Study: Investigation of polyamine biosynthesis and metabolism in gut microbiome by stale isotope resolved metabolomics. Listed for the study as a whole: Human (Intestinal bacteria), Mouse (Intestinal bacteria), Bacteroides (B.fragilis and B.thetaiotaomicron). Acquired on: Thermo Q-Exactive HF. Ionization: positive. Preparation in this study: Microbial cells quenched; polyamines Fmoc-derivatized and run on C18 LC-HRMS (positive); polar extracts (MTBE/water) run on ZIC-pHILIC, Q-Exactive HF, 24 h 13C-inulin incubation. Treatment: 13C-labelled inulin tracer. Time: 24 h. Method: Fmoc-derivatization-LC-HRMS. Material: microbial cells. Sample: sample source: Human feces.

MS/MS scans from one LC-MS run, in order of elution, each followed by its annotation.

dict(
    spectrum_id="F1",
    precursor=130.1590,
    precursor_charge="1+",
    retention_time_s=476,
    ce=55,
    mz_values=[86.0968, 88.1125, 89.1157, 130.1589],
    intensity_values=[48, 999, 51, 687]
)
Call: The ion is C8H20N+. Likely class: Organonitrogen compounds.

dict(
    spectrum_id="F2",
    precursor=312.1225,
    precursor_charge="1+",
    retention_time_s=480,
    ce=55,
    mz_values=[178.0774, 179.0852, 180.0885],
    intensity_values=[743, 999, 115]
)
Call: The ion is C18H18NO4+.

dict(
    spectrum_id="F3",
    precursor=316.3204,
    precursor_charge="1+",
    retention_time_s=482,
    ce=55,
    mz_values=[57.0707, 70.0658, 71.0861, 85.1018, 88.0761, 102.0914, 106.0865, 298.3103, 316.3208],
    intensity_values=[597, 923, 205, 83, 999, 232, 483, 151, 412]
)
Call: The ion is C19H42NO2+.

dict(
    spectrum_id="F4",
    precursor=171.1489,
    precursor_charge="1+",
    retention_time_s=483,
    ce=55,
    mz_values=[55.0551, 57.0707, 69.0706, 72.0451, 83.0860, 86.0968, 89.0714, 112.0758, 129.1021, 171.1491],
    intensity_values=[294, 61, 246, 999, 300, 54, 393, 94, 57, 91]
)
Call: Ion C9H19N2O+, likely [M+H]+ of C9H18N2O; structure open.
Chance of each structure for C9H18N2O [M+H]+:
3-Cyclohexyl-1,1-dimethylurea, CN(C)C(=O)NC1CCCCC1 18%
none of these 82%

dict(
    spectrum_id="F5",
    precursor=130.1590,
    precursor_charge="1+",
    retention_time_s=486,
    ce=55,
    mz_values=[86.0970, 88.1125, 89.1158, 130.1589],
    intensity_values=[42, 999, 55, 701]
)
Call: The ion is C8H20N+. Likely class: Organonitrogen compounds.

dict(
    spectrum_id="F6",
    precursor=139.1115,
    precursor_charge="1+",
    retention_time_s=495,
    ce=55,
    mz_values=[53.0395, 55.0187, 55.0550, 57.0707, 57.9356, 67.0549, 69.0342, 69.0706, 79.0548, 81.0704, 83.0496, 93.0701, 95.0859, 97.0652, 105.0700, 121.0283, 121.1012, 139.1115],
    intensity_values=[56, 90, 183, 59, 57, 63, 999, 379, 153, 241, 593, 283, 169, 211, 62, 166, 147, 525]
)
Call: Ion C9H15O+, likely [M+H]+ of C9H14O; structure open.

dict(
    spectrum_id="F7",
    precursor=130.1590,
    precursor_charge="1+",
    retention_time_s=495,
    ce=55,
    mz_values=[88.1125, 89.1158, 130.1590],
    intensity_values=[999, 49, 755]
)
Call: The ion is C8H20N+. Likely class: Organonitrogen compounds.

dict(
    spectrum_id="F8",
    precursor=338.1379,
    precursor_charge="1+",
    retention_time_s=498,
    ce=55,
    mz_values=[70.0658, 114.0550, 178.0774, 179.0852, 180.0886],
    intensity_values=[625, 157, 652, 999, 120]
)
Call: The ion is C20H20NO4+. Likely class: Fluorenes.

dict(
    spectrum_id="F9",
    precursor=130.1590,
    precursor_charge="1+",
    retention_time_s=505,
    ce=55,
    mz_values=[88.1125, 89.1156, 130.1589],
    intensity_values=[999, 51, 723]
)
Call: The ion is C8H20N+. Likely class: Organonitrogen compounds.

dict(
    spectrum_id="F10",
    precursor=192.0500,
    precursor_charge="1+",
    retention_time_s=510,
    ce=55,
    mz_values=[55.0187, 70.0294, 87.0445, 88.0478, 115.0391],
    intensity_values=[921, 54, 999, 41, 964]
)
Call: The ion is C6H10NO6+.

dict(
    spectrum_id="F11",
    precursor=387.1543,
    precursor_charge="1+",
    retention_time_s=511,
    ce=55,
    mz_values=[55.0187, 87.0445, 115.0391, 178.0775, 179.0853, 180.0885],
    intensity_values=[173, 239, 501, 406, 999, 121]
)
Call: Ion C20H23N2O6+, likely [M+NH4]+ of C20H19NO6; structure open. Likely class: Fluorenes.
Chance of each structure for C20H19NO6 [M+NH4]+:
COC(=O)CCC(=O)ONC(=O)OCC1c2ccccc2-c2ccccc21 (in silico) 17%
none of these 83%

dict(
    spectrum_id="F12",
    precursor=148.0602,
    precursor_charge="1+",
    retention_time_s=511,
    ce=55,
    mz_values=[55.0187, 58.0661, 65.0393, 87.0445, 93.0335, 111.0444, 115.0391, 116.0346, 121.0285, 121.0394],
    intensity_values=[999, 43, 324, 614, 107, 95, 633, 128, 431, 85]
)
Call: Ion C5H10NO4+, likely [M+H]+ of C5H9NO4; structure open.
Chance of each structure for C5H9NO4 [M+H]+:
4-O-amino 1-O-methyl butanedioate, COC(=O)CCC(=O)ON 14%
COC(=O)CCC(=O)NO (in silico) 5%
none of these 81%

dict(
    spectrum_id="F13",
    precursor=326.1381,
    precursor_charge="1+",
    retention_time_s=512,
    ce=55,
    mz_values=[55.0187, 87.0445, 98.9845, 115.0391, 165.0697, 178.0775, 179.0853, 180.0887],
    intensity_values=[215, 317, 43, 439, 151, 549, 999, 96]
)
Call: The ion is C19H20NO4+.

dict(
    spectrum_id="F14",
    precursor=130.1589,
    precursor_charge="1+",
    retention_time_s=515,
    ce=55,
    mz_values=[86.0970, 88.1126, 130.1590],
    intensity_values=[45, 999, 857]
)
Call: The ion is C8H20N+. Likely class: Organonitrogen compounds.

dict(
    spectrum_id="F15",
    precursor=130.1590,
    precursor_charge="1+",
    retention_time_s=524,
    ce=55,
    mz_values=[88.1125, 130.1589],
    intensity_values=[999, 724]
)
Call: The ion is C8H20N+. Likely class: Organonitrogen compounds.

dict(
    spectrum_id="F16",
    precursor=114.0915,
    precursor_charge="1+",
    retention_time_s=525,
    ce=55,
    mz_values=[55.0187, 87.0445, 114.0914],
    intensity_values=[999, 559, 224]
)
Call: The ion is C6H12NO+.

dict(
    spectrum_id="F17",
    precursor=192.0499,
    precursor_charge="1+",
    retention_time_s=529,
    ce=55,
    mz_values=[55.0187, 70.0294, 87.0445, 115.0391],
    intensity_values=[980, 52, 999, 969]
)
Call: The ion is C6H10NO6+.

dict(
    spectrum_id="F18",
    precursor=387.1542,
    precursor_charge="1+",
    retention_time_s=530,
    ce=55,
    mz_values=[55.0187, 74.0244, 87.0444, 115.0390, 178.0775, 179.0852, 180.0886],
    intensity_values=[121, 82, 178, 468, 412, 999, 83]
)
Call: Ion C20H23N2O6+, likely [M+NH4]+ of C20H19NO6; structure open. Likely class: Fluorenes.
Chance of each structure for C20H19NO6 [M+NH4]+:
COC(=O)CCC(=O)ONC(=O)OCC1c2ccccc2-c2ccccc21 (in silico) 17%
none of these 83%

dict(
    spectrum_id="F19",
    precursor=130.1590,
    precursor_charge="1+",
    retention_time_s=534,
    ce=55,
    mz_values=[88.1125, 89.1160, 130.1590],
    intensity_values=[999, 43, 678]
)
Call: The ion is C8H20N+. Likely class: Organonitrogen compounds.

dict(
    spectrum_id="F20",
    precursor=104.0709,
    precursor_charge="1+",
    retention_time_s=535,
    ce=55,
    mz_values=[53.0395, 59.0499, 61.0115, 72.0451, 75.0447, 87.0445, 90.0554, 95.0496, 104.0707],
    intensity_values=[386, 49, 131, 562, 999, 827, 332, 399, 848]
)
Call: Ion C4H10NO2+, likely [M+H]+ of C4H9NO2; structure open. Likely class: Carboxylic acids and derivatives.
